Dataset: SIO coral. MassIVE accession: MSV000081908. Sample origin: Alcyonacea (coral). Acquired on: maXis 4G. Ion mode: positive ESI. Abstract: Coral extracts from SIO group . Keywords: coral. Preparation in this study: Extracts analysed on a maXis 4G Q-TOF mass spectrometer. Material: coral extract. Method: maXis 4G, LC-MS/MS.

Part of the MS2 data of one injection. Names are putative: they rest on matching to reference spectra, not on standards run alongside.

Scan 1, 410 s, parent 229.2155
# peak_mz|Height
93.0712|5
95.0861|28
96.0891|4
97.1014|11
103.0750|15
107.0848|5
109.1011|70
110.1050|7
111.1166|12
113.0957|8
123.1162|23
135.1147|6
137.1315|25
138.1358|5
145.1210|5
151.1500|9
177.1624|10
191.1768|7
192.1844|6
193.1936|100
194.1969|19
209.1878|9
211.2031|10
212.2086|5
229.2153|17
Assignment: Likely formula C14H28O2 ([M+H]+, ion C14H29O2+). Confidence 0.96.
Peak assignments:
- 95.0861 C7H11+
- 97.1014 C7H13+
- 103.0750 C5H11O2+
- 107.0848 C8H11+
- 109.1011 C8H13+
- 111.1166 C8H15+
- 113.0957 C7H13O+
- 123.1162 C9H15+
- 145.1210 C8H17O2+ (loss of C6H12)
- 177.1624 C13H21+ (loss of CH8O2)
- 193.1936 C14H25+ (loss of 2 H2O)
- 229.2153 C14H29O2+ precursor

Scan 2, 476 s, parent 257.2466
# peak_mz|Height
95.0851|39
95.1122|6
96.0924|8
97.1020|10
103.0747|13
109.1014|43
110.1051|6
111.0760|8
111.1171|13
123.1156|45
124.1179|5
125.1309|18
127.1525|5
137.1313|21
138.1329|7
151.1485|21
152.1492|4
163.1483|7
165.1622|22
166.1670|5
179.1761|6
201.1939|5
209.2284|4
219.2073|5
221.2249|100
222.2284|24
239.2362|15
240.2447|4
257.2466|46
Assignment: Composition C16H33O2+; not identified further. Confidence 1.00.
Peak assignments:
- 95.0851 C7H11+
- 103.0747 C5H11O2+
- 109.1014 C8H13+
- 111.1171 C8H15+
- 123.1156 C9H15+
- 137.1313 C10H17+
- 221.2249 C16H29+ (loss of 2 H2O)
- 239.2362 C16H31O+ (loss of H2O)
- 257.2466 C16H33O2+ precursor

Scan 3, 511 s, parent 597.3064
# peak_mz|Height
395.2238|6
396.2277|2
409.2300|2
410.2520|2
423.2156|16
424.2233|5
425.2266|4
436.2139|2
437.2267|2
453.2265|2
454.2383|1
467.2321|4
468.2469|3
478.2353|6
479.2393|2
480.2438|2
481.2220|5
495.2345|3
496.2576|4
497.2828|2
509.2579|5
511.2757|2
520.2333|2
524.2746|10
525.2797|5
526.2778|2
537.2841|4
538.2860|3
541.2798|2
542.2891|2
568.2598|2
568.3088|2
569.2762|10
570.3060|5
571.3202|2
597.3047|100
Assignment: Best formula C33H37FN8O2 as [M+H]+; not identified further.
Peak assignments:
- 453.2265 C28H29N4O2+
- 454.2383 C28H29FN5+
- 468.2469 C27H30N7O+
- 481.2220 C27H26FN8+
- 495.2345 C28H29N7O2+•
- 496.2576 C29H32N6O2+•
- 497.2828 C30H34FN6+
- 509.2579 C29H30FN8+ (loss of C4H8O2)
- 524.2746 C30H34N7O2+ (loss of C3H4FN)
- 537.2841 C31H34FN8+ (loss of C2H4O2)
- 538.2860 C32H35FN6O+•
- 542.2891 C32H37FN5O2+ (loss of CHN3)
- 569.2762 C31H34FN8O2+ (loss of C2H4)
- 597.3047 C33H38FN8O2+ precursor

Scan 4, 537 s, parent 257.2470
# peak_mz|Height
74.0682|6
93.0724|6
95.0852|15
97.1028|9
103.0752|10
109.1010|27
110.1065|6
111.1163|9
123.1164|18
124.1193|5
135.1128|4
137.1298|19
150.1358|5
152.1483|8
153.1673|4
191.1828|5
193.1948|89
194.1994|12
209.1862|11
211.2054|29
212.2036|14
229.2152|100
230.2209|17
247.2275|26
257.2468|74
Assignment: Likely formula C16H32O2 ([M+H]+, ion C16H33O2+). Confidence 0.96.
Peak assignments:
- 95.0852 C7H11+
- 103.0752 C5H11O2+
- 109.1010 C8H13+
- 111.1163 C8H15+
- 123.1164 C9H15+
- 193.1948 C14H25+ (loss of C2H8O2)
- 211.2054 C14H27O+ (loss of C2H6O)
- 229.2152 C14H29O2+ (loss of C2H4)
- 257.2468 C16H33O2+ precursor

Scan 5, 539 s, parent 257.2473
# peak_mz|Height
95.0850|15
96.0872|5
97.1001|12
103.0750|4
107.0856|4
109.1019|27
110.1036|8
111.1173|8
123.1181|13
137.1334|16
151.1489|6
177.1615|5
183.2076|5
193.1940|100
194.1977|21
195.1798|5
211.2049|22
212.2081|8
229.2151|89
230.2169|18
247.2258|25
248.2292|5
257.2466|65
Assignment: Likely formula C16H32O2 ([M+H]+, ion C16H33O2+). Confidence 0.97.
Peak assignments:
- 95.0850 C7H11+
- 97.1001 C7H13+
- 103.0750 C5H11O2+
- 107.0856 C8H11+
- 111.1173 C8H15+
- 193.1940 C14H25+ (loss of C2H8O2)
- 211.2049 C14H27O+ (loss of C2H6O)
- 229.2151 C14H29O2+ (loss of C2H4)
- 257.2466 C16H33O2+ precursor

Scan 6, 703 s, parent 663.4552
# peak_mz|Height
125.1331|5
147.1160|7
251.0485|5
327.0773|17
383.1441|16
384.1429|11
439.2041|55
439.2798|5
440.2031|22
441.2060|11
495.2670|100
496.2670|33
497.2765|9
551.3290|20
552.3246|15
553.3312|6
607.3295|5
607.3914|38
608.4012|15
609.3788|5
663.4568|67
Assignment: [M+H]+, C42H63O4P, c1c(C(C)(C)C)ccc(OP(=O)(Oc2ccc(C(C)(C)C)cc2C(C)(C)C)Oc2ccc(C(C)(C)C)cc2C(C)(C)C)c1C(C)(C)C, Tris(2,4-di-tert-butylphenyl)phosphate [level 2]. Class: Organic acids and derivatives > Organic phosphoric acids and derivatives.
Peak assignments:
- 327.0773 C18H16O4P+
- 439.2041 C26H32O4P+
- 551.3290 C34H48O4P+
- 607.3914 C38H56O4P+ (loss of C4H8)
- 663.4568 C42H64O4P+ precursor
